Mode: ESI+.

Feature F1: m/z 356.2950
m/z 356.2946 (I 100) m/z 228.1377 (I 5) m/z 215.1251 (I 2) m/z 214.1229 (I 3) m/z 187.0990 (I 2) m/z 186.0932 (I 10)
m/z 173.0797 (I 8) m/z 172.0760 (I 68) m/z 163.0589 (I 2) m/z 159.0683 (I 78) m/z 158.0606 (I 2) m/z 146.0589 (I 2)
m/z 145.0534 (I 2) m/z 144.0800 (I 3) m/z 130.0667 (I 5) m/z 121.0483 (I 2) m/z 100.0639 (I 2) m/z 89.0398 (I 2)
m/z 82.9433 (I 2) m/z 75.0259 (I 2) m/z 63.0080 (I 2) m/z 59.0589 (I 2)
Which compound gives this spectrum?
Ion C24H38NO+, likely [M+H]+ of C24H37NO; structure open. Likely class: Quinolines and derivatives. Estimated probability 0.97. RT 20.2 min.
Possible structures for C24H37NO [M+H]+ (probability): CCCCCCCCCCCCCCCc1cc(=O)c2ccccc2[nH]1 (in silico), p=16%; none of these, p=84%
Peaks: m/z 356.2946 C24H38NO+ (precursor); m/z 228.1377 C15H18NO+; m/z 214.1229 C14H16NO+; m/z 172.0760 C11H10NO+; m/z 159.0683 C10H9NO+•

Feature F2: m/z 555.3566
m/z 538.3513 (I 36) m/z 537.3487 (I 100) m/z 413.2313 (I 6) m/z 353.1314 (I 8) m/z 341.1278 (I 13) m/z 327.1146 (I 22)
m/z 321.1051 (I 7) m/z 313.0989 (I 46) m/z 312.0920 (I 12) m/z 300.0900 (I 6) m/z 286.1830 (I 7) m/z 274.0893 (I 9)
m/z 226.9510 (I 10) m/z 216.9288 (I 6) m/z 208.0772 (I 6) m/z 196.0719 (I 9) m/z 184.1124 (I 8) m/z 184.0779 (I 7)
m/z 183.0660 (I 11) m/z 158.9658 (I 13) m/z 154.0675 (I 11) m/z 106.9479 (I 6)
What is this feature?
No confident match or formula. RT 19.1 min.

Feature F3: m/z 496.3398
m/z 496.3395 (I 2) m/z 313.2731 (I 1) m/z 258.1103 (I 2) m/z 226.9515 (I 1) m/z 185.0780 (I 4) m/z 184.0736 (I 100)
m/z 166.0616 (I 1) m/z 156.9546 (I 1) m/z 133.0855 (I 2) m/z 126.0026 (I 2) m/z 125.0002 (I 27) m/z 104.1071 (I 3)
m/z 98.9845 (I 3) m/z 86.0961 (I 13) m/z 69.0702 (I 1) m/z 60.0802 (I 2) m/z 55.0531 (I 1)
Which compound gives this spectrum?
[M+H]+ of LPC 16:0, C24H50NO7P (rule-based lipid annotation). Branching and the place of the chain on the backbone are not determined. RT 18.4 min.
Peaks: m/z 496.3395 C24H51NO7P+ (precursor); m/z 184.0736 C5H15NO4P+; m/z 125.0002 C2H6O4P+; m/z 86.0961 C5H12N+

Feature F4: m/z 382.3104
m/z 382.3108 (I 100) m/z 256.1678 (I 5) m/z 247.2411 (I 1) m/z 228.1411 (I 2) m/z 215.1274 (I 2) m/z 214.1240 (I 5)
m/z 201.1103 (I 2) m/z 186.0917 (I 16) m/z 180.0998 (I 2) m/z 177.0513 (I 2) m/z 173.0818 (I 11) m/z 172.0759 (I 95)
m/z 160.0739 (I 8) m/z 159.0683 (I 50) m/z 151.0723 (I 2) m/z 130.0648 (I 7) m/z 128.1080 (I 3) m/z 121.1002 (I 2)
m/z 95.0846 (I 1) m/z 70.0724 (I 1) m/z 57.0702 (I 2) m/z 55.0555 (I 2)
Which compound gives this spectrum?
Ion C26H40NO+, likely [M+H]+ of C26H39NO; structure open. Estimated probability 0.97. RT 20.4 min.
Possible structures for C26H39NO [M+H]+ (probability): CCCCCCC=CCCCCCCCCCc1cc(=O)c2ccccc2[nH]1 (in silico), p=13%; none of these, p=87%
Peaks: m/z 382.3108 C26H40NO+ (precursor); m/z 214.1240 C14H16NO+; m/z 186.0917 C12H12NO+; m/z 172.0759 C11H10NO+; m/z 159.0683 C10H9NO+•; m/z 130.0648 C9H8N+

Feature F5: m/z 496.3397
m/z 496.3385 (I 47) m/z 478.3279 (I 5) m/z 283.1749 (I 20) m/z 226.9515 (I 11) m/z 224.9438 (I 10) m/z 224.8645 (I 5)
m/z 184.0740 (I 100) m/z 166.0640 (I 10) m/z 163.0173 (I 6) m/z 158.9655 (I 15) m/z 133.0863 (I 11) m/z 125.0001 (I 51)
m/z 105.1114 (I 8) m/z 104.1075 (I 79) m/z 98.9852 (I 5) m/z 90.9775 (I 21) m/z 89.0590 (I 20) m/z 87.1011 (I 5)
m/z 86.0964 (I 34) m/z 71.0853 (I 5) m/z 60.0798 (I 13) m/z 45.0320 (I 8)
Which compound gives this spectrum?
lysophosphatidylcholine; LPC 16:0; C24H50NO7P; [M+H]+. The spectrum gives chain length, not branching or attachment site. RT 19.2 min.
Peaks: m/z 496.3385 C24H51NO7P+ (precursor); m/z 184.0740 C5H15NO4P+; m/z 166.0640 C5H13NO3P+; m/z 125.0001 C2H6O4P+; m/z 104.1075 C5H14NO+; m/z 98.9852 H4O4P+; m/z 86.0964 C5H12N+; m/z 71.0853 C5H11+

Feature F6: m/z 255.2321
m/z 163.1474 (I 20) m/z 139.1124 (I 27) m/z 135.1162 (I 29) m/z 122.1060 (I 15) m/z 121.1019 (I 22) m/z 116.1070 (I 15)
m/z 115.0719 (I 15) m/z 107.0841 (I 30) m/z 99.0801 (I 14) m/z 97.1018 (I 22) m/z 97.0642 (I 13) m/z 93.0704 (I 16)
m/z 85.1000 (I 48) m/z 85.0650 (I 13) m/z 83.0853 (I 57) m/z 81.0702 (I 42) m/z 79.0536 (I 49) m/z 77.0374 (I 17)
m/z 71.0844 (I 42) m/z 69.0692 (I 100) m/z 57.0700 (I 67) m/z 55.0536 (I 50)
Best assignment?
Ion formula C16H31O2+; adduct and structure open. Estimated probability 1.00. RT 18.8 min.
Peaks: m/z 139.1124 C9H15O+; m/z 135.1162 C10H15+; m/z 121.1019 C9H13+; m/z 99.0801 C6H11O+; m/z 97.1018 C7H13+; m/z 97.0642 C6H9O+; m/z 93.0704 C7H9+; m/z 85.0650 C5H9O+; m/z 83.0853 C6H11+; m/z 81.0702 C6H9+; m/z 79.0536 C6H7+; m/z 69.0692 C5H9+; m/z 57.0700 C4H9+; m/z 55.0536 C4H7+

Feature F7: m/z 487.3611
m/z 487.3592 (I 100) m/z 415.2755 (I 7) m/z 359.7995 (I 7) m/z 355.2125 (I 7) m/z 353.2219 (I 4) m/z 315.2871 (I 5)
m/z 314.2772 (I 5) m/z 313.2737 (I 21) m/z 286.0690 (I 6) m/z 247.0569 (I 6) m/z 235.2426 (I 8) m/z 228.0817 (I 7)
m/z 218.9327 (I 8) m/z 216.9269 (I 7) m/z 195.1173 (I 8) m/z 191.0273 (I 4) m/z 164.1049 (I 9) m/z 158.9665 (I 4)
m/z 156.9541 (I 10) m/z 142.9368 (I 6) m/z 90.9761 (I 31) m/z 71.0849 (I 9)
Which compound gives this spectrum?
No annotation. RT 18.9 min.

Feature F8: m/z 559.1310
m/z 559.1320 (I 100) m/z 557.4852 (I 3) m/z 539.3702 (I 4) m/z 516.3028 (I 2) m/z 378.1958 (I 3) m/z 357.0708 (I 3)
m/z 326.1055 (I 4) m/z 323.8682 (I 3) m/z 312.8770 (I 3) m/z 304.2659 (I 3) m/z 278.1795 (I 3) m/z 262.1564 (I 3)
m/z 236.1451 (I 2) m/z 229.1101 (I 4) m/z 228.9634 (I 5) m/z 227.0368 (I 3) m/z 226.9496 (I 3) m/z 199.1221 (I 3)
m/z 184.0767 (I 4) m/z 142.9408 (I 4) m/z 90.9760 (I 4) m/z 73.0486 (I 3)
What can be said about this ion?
No annotation. RT 19.6 min.

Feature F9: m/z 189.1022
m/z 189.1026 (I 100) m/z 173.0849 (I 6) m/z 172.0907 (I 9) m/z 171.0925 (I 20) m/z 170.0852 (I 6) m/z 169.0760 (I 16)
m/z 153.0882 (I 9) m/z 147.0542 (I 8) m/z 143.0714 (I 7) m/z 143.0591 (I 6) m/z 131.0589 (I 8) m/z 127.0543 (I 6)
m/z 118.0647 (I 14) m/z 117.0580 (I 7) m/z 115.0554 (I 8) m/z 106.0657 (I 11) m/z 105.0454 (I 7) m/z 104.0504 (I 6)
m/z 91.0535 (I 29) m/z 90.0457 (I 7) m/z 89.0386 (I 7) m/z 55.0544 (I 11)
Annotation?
Ion C11H13N2O+, likely [M+H]+ of C11H12N2O; structure open. Estimated probability 0.90. RT 20.5 min.
Possible structures for C11H12N2O [M+H]+ (probability): Antipyrine, Cc1cc(=O)n(-c2ccccc2)n1C, p=34%; none of these, p=66%
Peaks: m/z 189.1026 C11H13N2O+ (precursor); m/z 171.0925 C11H11N2+ (H2O lost); m/z 127.0543 C10H7+ (CH6N2O lost); m/z 118.0647 C8H8N+ (C3H5NO lost); m/z 117.0580 C8H7N+•; m/z 115.0554 C9H7+ (C2H6N2O lost); m/z 106.0657 C7H8N+ (C4H5NO lost); m/z 105.0454 C6H5N2+ (C5H8O lost); m/z 104.0504 C7H6N+ (C4H7NO lost); m/z 91.0535 C7H7+ (C4H6N2O lost); m/z 90.0457 C7H6+•; m/z 89.0386 C7H5+; m/z 55.0544 C4H7+

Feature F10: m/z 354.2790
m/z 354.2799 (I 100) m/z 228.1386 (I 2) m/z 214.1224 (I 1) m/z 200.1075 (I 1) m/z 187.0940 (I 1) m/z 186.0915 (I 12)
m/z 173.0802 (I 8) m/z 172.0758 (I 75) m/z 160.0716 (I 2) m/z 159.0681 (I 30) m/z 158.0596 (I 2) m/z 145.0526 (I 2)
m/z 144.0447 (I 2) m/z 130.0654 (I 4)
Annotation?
Ion C24H36NO+, likely [M+H]+ of C24H35NO; structure open. Likely class: Quinolines and derivatives. Estimated probability 0.99. RT 18.8 min.
Possible structures for C24H35NO [M+H]+ (probability): CCCCCCCCC=CCCCCCc1cc(=O)c2ccccc2[nH]1 (in silico), p=12%; none of these, p=88%
Peaks: m/z 354.2799 C24H36NO+ (precursor); m/z 186.0915 C12H12NO+; m/z 172.0758 C11H10NO+; m/z 159.0681 C10H9NO+•; m/z 130.0654 C9H8N+

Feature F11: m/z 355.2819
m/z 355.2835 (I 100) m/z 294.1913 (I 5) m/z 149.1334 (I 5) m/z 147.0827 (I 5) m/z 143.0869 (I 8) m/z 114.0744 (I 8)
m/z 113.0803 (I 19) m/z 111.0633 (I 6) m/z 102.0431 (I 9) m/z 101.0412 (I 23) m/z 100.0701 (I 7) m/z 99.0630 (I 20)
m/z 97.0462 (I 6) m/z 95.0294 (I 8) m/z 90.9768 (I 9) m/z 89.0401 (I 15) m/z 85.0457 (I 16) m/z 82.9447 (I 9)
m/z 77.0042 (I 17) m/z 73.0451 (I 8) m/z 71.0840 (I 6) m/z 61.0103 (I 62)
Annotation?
No annotation. RT 18.4 min.

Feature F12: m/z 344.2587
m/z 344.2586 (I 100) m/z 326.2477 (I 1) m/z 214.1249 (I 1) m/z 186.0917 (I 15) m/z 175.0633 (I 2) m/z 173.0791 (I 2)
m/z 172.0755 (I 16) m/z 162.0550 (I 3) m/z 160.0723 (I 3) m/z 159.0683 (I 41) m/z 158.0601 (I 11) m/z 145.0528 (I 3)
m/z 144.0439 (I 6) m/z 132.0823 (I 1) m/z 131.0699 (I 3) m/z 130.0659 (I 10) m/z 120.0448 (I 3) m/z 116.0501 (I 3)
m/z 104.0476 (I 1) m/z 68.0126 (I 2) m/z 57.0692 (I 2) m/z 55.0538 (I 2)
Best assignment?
Ion C22H34NO2+, likely [M+H]+ of C22H33NO2; structure open. Estimated probability 0.97. RT 18.4 min.
Possible structures for C22H33NO2 [M+H]+ (probability): 1-hydroxy-2-tridecylquinolin-4-one, CCCCCCCCCCCCCc1cc(=O)c2ccccc2n1O, p=47%; 2-dodecyl-1-hydroxy-3-methylquinolin-4-one, CCCCCCCCCCCCc1c(C)c(=O)c2ccccc2n1O, p=13%; 3-dodecyl-1-hydroxy-2-methylquinolin-4-one, CCCCCCCCCCCCc1c(C)n(O)c2ccccc2c1=O, p=4%; none of these, p=36%
Peaks: m/z 344.2586 C22H34NO2+ (precursor); m/z 186.0917 C12H12NO+; m/z 172.0755 C11H10NO+; m/z 162.0550 C9H8NO2+; m/z 159.0683 C10H9NO+•; m/z 158.0601 C10H8NO+; m/z 144.0439 C9H6NO+; m/z 130.0659 C9H8N+; m/z 120.0448 C7H6NO+; m/z 116.0501 C8H6N+; m/z 68.0126 C3H2NO+; m/z 57.0692 C4H9+

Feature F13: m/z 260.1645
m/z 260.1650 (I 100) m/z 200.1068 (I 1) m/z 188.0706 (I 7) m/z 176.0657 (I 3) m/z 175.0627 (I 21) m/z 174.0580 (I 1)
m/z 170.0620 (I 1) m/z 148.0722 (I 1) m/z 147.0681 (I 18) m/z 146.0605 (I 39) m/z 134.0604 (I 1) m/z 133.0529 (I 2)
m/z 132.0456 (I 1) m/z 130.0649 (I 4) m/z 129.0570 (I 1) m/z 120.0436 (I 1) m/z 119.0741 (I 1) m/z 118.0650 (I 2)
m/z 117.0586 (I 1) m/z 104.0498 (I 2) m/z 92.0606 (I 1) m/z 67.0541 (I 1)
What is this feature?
Tentative: 2-heptyl-3-hydroxy-4(1H)-Quinolone (C16H21NO2, [M+H]+), CCCCCCCc1[nH]c2ccccc2c(=O)c1O, or a close isomer. RT 18.9 min.
Peaks: m/z 260.1650 C16H22NO2+ (precursor); m/z 188.0706 C11H10NO2+ (C5H12 lost); m/z 175.0627 C10H9NO2+•; m/z 147.0681 C9H9NO+•; m/z 146.0605 C9H8NO+; m/z 130.0649 C9H8N+; m/z 118.0650 C8H8N+; m/z 104.0498 C7H6N+

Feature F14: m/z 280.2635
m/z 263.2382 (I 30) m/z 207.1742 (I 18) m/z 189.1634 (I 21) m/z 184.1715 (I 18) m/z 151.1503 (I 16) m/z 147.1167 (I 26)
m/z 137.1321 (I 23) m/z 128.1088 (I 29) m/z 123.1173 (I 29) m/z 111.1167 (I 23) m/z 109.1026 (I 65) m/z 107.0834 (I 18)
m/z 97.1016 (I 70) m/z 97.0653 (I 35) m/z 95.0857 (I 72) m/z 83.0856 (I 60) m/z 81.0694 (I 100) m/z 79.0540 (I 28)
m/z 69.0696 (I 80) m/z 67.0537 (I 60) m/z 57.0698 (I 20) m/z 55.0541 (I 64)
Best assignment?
Ion formula C18H34NO+; adduct and structure open. Estimated probability 1.00. RT 18.7 min.
Peaks: m/z 263.2382 C18H31O+ (NH3 lost); m/z 207.1742 C14H23O+ (C4H11N lost); m/z 147.1167 C11H15+; m/z 137.1321 C10H17+; m/z 123.1173 C9H15+; m/z 111.1167 C8H15+; m/z 97.1016 C7H13+; m/z 97.0653 C6H9O+; m/z 95.0857 C7H11+; m/z 83.0856 C6H11+; m/z 81.0694 C6H9+; m/z 79.0540 C6H7+; m/z 69.0696 C5H9+; m/z 67.0537 C5H7+; m/z 57.0698 C4H9+; m/z 55.0541 C4H7+

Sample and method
Species: Pseudomonas aeruginosa
Mass spectrometer: timsTOF Pro
Preparation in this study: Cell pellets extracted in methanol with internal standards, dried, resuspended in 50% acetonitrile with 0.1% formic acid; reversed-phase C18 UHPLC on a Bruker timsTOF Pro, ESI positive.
Medium: LB medium
Material: bacterial cell pellet
Time: grown to OD600 about 2
Method: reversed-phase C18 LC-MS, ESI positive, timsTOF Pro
Strain: isolate MHH16563
Extract: methanol
Title: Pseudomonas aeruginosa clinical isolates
Keywords: Pseudomonas aeruginosa
